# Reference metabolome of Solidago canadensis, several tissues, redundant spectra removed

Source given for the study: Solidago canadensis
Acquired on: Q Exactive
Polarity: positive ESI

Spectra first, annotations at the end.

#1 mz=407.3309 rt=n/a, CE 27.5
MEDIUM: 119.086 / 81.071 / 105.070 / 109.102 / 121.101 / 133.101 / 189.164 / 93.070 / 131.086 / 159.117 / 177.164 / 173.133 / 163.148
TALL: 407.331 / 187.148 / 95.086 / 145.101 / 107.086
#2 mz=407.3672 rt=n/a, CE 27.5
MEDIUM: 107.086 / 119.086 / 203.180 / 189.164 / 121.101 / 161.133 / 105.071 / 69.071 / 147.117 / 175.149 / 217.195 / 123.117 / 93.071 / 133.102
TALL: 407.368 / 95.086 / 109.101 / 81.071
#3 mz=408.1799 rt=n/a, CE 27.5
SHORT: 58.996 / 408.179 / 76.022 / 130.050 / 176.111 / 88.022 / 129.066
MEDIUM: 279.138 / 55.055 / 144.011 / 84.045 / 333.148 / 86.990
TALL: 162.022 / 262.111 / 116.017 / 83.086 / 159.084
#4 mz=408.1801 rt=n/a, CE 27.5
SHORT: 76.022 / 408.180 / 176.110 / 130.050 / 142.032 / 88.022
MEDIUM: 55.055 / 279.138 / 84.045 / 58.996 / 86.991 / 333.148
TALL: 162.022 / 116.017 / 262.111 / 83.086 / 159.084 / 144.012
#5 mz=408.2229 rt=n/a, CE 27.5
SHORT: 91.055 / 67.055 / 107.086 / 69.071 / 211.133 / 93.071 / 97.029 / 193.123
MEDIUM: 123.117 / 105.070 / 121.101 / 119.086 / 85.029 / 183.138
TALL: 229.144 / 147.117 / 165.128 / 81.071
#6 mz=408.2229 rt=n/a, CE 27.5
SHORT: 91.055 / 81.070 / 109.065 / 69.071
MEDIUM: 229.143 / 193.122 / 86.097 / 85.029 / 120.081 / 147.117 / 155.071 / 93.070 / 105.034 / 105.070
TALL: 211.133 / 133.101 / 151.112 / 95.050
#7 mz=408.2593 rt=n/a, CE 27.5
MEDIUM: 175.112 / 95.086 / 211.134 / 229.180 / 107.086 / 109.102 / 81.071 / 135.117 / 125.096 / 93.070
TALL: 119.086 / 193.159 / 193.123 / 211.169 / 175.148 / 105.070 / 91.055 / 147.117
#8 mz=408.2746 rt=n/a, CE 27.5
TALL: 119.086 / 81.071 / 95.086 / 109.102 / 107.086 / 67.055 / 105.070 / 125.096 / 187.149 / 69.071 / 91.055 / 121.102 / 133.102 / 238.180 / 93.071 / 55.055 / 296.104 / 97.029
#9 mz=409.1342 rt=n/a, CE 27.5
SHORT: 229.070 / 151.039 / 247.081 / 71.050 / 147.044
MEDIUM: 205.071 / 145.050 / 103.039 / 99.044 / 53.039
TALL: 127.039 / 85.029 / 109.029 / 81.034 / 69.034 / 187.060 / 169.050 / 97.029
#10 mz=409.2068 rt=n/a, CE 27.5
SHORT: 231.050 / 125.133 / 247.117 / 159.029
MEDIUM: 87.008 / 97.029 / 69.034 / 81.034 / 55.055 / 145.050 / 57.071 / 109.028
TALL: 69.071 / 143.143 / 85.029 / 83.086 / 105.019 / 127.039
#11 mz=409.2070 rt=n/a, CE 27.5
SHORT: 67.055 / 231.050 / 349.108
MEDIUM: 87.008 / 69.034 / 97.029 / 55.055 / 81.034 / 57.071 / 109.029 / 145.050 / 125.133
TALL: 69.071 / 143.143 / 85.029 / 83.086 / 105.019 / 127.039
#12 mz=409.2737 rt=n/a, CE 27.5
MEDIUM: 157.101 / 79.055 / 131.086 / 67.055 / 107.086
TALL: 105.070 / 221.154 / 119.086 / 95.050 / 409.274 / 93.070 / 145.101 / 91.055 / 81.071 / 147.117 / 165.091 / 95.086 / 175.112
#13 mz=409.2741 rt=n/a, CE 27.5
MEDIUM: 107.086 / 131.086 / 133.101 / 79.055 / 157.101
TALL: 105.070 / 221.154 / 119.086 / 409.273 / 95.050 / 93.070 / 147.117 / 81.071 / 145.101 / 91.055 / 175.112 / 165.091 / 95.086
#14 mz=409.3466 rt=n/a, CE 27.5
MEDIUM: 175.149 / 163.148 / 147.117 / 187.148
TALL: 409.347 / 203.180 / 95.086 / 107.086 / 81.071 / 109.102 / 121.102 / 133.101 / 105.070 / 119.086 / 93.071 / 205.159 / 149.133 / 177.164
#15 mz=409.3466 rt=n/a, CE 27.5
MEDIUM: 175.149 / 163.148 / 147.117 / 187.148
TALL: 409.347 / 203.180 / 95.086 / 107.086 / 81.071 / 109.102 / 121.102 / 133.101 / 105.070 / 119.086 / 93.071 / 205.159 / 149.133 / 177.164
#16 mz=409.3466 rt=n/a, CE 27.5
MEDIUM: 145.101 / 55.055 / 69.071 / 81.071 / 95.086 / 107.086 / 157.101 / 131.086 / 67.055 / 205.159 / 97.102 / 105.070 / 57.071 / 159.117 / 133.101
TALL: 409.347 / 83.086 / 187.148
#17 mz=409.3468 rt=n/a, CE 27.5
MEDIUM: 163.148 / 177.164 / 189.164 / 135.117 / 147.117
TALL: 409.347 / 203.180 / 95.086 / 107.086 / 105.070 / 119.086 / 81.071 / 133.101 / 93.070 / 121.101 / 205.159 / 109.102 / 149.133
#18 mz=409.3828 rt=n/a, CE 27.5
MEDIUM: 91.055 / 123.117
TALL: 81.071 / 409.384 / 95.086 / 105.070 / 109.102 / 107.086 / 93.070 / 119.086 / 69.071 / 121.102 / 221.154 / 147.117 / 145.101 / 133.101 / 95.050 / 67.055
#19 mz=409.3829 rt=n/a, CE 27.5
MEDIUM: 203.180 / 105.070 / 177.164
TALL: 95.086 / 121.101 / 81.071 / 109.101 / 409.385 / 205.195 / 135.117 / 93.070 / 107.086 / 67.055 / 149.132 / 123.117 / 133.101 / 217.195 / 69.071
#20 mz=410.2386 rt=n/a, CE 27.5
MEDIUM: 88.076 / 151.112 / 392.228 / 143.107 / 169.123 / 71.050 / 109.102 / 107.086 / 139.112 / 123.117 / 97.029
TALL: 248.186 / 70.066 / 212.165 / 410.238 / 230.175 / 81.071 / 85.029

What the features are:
1 (407.3309): Ion formula C29H43O+; adduct and structure open. Class: Prenol lipids.
Fragment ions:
- 407.331: C29H43O+ precursor
- 189.164: C14H21+
- 187.148: C14H19+
- 177.164: C13H21+
- 173.133: C13H17+
- 163.148: C12H19+
- 159.117: C12H15+
- 145.101: C11H13+
- 133.101: C10H13+
- 131.086: C10H11+
- 121.101: C9H13+
- 119.086: C9H11+
- 109.102: C8H13+
- 107.086: C8H11+
- 105.070: C8H9+
- 95.086: C7H11+
- 93.070: C7H9+
- 81.071: C6H9+
2 (407.3672): Ion formula C30H47+; adduct and structure open.
Fragment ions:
- 407.368: C30H47+ precursor
- 217.195: C16H25+
- 203.180: C15H23+
- 189.164: C14H21+
- 175.149: C13H19+
- 161.133: C12H17+
- 147.117: C11H15+
- 133.102: C10H13+
- 123.117: C9H15+
- 121.101: C9H13+
- 119.086: C9H11+
- 109.101: C8H13+
- 107.086: C8H11+
- 105.071: C8H9+
- 95.086: C7H11+
- 93.071: C7H9+
- 81.071: C6H9+
- 69.071: C5H9+
3 (408.1799): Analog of S-hexyl-glutathione (CCCCCCSCC(NC(=O)CCC(N)C(=O)O)C(=O)NCC(=O)O); mass difference +15.9949, +O. Formula C16H29N3O7S, [M+H]+. The link is tentative.
Fragment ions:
- 408.179: C16H30N3O7S+ precursor
- 333.148: C14H25N2O5S+
- 279.138: C11H23N2O4S+
- 262.111: C11H20NO4S+
- 176.111: C8H18NOS+
- 162.022: C5H8NO3S+
- 159.084: C8H15OS+
- 144.011: C5H6NO2S+
- 130.050: C5H8NO3+
- 129.066: C5H9N2O2+
- 116.017: C4H6NOS+
- 88.022: C3H6NS+
- 86.990: C3H3OS+
- 84.045: C4H6NO+
- 83.086: C6H11+
- 76.022: C2H6NS+
- 58.996: C2H3S+
- 55.055: C4H7+
4 (408.1801): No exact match. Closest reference: S-hexyl-glutathione, CCCCCCSCC(NC(=O)CCC(N)C(=O)O)C(=O)NCC(=O)O ([M+H]+ 392.1850), shifted by +15.9949 (+O). So [M+H]+ of C16H29N3O7S. Treat the relationship as a lead only.
Fragment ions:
- 408.180: C16H30N3O7S+ precursor
- 333.148: C14H25N2O5S+
- 279.138: C11H23N2O4S+
- 262.111: C11H20NO4S+
- 176.110: C8H18NOS+
- 162.022: C5H8NO3S+
- 159.084: C8H15OS+
- 144.012: C5H6NO2S+
- 130.050: C5H8NO3+
- 116.017: C4H6NOS+
- 88.022: C3H6NS+
- 86.991: C3H3OS+
- 84.045: C4H6NO+
- 83.086: C6H11+
- 76.022: C2H6NS+
- 58.996: C2H3S+
- 55.055: C4H7+
5 (408.2229): Ion C18H34NO9+, likely [M+NH4]+ of C18H30O9; structure open. Confidence 0.99.
Fragment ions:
- 229.144: C12H21O4+
- 211.133: C12H19O3+
- 193.123: C12H17O2+
- 183.138: C11H19O2+
- 165.128: C11H17O+
- 147.117: C11H15+
- 123.117: C9H15+
- 121.101: C9H13+
- 119.086: C9H11+
- 107.086: C8H11+
- 105.070: C8H9+
- 97.029: C5H5O2+
- 93.071: C7H9+
- 91.055: C7H7+
- 85.029: C4H5O2+
- 81.071: C6H9+
- 69.071: C5H9+
- 67.055: C5H7+
6 (408.2229): Ion formula C18H34NO9+; adduct and structure open. Class: Fatty Acyls.
Fragment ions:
- 229.143: C12H21O4+
- 211.133: C12H19O3+
- 193.122: C12H17O2+
- 155.071: C8H11O3+
- 151.112: C10H15O+
- 147.117: C11H15+
- 133.101: C10H13+
- 109.065: C7H9O+
- 105.070: C8H9+
- 105.034: C7H5O+
- 95.050: C6H7O+
- 93.070: C7H9+
- 91.055: C7H7+
- 85.029: C4H5O2+
- 81.070: C6H9+
- 69.071: C5H9+
7 (408.2593): Ion C19H38NO8+, likely [M+NH4]+ of C19H34O8; structure open.
Fragment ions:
- 229.180: C13H25O3+
- 211.169: C13H23O2+
- 211.134: C12H19O3+
- 193.159: C13H21O+
- 193.123: C12H17O2+
- 175.148: C13H19+
- 175.112: C12H15O+
- 147.117: C11H15+
- 135.117: C10H15+
- 125.096: C8H13O+
- 119.086: C9H11+
- 109.102: C8H13+
- 107.086: C8H11+
- 105.070: C8H9+
- 95.086: C7H11+
- 93.070: C7H9+
- 91.055: C7H7+
- 81.071: C6H9+
8 (408.2746): Ion formula C23H38NO5+; adduct and structure open. Confidence 0.98.
Fragment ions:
- 238.180: C14H24NO2+
- 187.149: C14H19+
- 133.102: C10H13+
- 125.096: C8H13O+
- 121.102: C9H13+
- 119.086: C9H11+
- 109.102: C8H13+
- 107.086: C8H11+
- 105.070: C8H9+
- 97.029: C5H5O2+
- 95.086: C7H11+
- 93.071: C7H9+
- 91.055: C7H7+
- 81.071: C6H9+
- 69.071: C5H9+
- 67.055: C5H7+
- 55.055: C4H7+
9 (409.1342): Ion formula C16H25O12+; adduct and structure open. Confidence 0.99.
Fragment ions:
- 247.081: C10H15O7+
- 229.070: C10H13O6+
- 205.071: C8H13O6+
- 187.060: C8H11O5+
- 169.050: C8H9O4+
- 151.039: C8H7O3+
- 147.044: C9H7O2+
- 145.050: C6H9O4+
- 127.039: C6H7O3+
- 109.029: C6H5O2+
- 103.039: C4H7O3+
- 99.044: C5H7O2+
- 97.029: C5H5O2+
- 85.029: C4H5O2+
- 81.034: C5H5O+
- 71.050: C4H7O+
- 69.034: C4H5O+
- 53.039: C4H5+
10 (409.2068): Ion C18H33O10+, likely [M+H]+ of C18H32O10; structure open.
Fragment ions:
- 159.029: C6H7O5+
- 145.050: C6H9O4+
- 143.143: C9H19O+
- 127.039: C6H7O3+
- 125.133: C9H17+
- 109.028: C6H5O2+
- 105.019: C3H5O4+
- 97.029: C5H5O2+
- 87.008: C3H3O3+
- 85.029: C4H5O2+
- 83.086: C6H11+
- 81.034: C5H5O+
- 69.071: C5H9+
- 69.034: C4H5O+
- 57.071: C4H9+
- 55.055: C4H7+
11 (409.2070): Ion C18H33O10+, likely [M+H]+ of C18H32O10; structure open. Class: Fatty Acyls. Confidence 0.97.
Fragment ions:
- 145.050: C6H9O4+
- 143.143: C9H19O+
- 127.039: C6H7O3+
- 125.133: C9H17+
- 109.029: C6H5O2+
- 105.019: C3H5O4+
- 97.029: C5H5O2+
- 87.008: C3H3O3+
- 85.029: C4H5O2+
- 83.086: C6H11+
- 81.034: C5H5O+
- 69.071: C5H9+
- 69.034: C4H5O+
- 67.055: C5H7+
- 57.071: C4H9+
- 55.055: C4H7+
12 (409.2737): Ion formula C27H37O3+; adduct and structure open.
Fragment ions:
- 409.274: C27H37O3+ precursor
- 221.154: C14H21O2+
- 175.112: C12H15O+
- 165.091: C10H13O2+
- 157.101: C12H13+
- 147.117: C11H15+
- 145.101: C11H13+
- 131.086: C10H11+
- 119.086: C9H11+
- 107.086: C8H11+
- 105.070: C8H9+
- 95.086: C7H11+
- 95.050: C6H7O+
- 93.070: C7H9+
- 91.055: C7H7+
- 81.071: C6H9+
- 79.055: C6H7+
- 67.055: C5H7+
13 (409.2741): Ion formula C27H37O3+; adduct and structure open.
Fragment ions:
- 409.273: C27H37O3+ precursor
- 221.154: C14H21O2+
- 175.112: C12H15O+
- 165.091: C10H13O2+
- 157.101: C12H13+
- 147.117: C11H15+
- 145.101: C11H13+
- 133.101: C10H13+
- 131.086: C10H11+
- 119.086: C9H11+
- 107.086: C8H11+
- 105.070: C8H9+
- 95.086: C7H11+
- 95.050: C6H7O+
- 93.070: C7H9+
- 91.055: C7H7+
- 81.071: C6H9+
- 79.055: C6H7+
14 (409.3466): Level 3: related to the [M+H-H2O]+ ion of Dipterocarpol, CC(C)=CCCC(C)(O)C1CCC2(C)C1CCC1C3(C)CCC(=O)C(C)(C)C3CCC12C, with -CH4 (-16.0313 Da). Ion formula C29H45O+.
Fragment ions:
- 409.347: C29H45O+ precursor
- 205.159: C14H21O+
- 203.180: C15H23+
- 187.148: C14H19+
- 177.164: C13H21+
- 175.149: C13H19+
- 163.148: C12H19+
- 149.133: C11H17+
- 147.117: C11H15+
- 133.101: C10H13+
- 121.102: C9H13+
- 119.086: C9H11+
- 109.102: C8H13+
- 107.086: C8H11+
- 105.070: C8H9+
- 95.086: C7H11+
- 93.071: C7H9+
- 81.071: C6H9+
15 (409.3466): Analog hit: Dipterocarpol | CC(C)=CCCC(C)(O)C1CCC2(C)C1CCC1C3(C)CCC(=O)C(C)(C)C3CCC12C | [M+H-H2O]+ | delta -16.0313 | -CH4. That gives C29H45O+.
Fragment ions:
- 409.347: C29H45O+ precursor
- 205.159: C14H21O+
- 203.180: C15H23+
- 187.148: C14H19+
- 177.164: C13H21+
- 175.149: C13H19+
- 163.148: C12H19+
- 149.133: C11H17+
- 147.117: C11H15+
- 133.101: C10H13+
- 121.102: C9H13+
- 119.086: C9H11+
- 109.102: C8H13+
- 107.086: C8H11+
- 105.070: C8H9+
- 95.086: C7H11+
- 93.071: C7H9+
- 81.071: C6H9+
16 (409.3466): Ion formula C29H45O+; adduct and structure open. Confidence 0.99.
Fragment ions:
- 409.347: C29H45O+ precursor
- 205.159: C14H21O+
- 187.148: C14H19+
- 159.117: C12H15+
- 157.101: C12H13+
- 145.101: C11H13+
- 133.101: C10H13+
- 131.086: C10H11+
- 107.086: C8H11+
- 105.070: C8H9+
- 97.102: C7H13+
- 95.086: C7H11+
- 83.086: C6H11+
- 81.071: C6H9+
- 69.071: C5H9+
- 67.055: C5H7+
- 57.071: C4H9+
- 55.055: C4H7+
17 (409.3468): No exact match. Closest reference: Katonic acid methyl ester, COC(=O)C1(C)CCC2(C)CCC3(C)C(=CCC4C5(C)CCC(O)C(C)(C)C5CCC43C)C2C1 ([M+H-H2O]+ 453.3727), shifted by -44.0262 (-C2H4O). Ion formula C29H45O+. Treat the relationship as a lead only.
Fragment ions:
- 409.347: C29H45O+ precursor
- 205.159: C14H21O+
- 203.180: C15H23+
- 189.164: C14H21+
- 177.164: C13H21+
- 163.148: C12H19+
- 149.133: C11H17+
- 147.117: C11H15+
- 135.117: C10H15+
- 133.101: C10H13+
- 121.101: C9H13+
- 119.086: C9H11+
- 109.102: C8H13+
- 107.086: C8H11+
- 105.070: C8H9+
- 95.086: C7H11+
- 93.070: C7H9+
- 81.071: C6H9+
18 (409.3828): Ion formula C30H49+; adduct and structure open.
Fragment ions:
- 409.384: C30H49+ precursor
- 147.117: C11H15+
- 145.101: C11H13+
- 133.101: C10H13+
- 123.117: C9H15+
- 121.102: C9H13+
- 119.086: C9H11+
- 109.102: C8H13+
- 107.086: C8H11+
- 105.070: C8H9+
- 95.086: C7H11+
- 93.070: C7H9+
- 91.055: C7H7+
- 81.071: C6H9+
- 69.071: C5H9+
- 67.055: C5H7+
19 (409.3829): Ion formula C30H49+; adduct and structure open. Confidence 1.00.
Fragment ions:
- 409.385: C30H49+ precursor
- 217.195: C16H25+
- 205.195: C15H25+
- 203.180: C15H23+
- 177.164: C13H21+
- 149.132: C11H17+
- 135.117: C10H15+
- 133.101: C10H13+
- 123.117: C9H15+
- 121.101: C9H13+
- 109.101: C8H13+
- 107.086: C8H11+
- 105.070: C8H9+
- 95.086: C7H11+
- 93.070: C7H9+
- 81.071: C6H9+
- 69.071: C5H9+
- 67.055: C5H7+
20 (410.2386): Ion C18H36NO9+, likely [M+H]+ of C18H35NO9; structure open. Class: Fatty Acyls.
Fragment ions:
- 410.238: C18H36NO9+ precursor
- 392.228: C18H34NO8+
- 248.186: C12H26NO4+
- 230.175: C12H24NO3+
- 212.165: C12H22NO2+
- 169.123: C10H17O2+
- 151.112: C10H15O+
- 143.107: C8H15O2+
- 139.112: C9H15O+
- 123.117: C9H15+
- 109.102: C8H13+
- 107.086: C8H11+
- 97.029: C5H5O2+
- 88.076: C4H10NO+
- 85.029: C4H5O2+
- 81.071: C6H9+
- 71.050: C4H7O+
- 70.066: C4H8N+
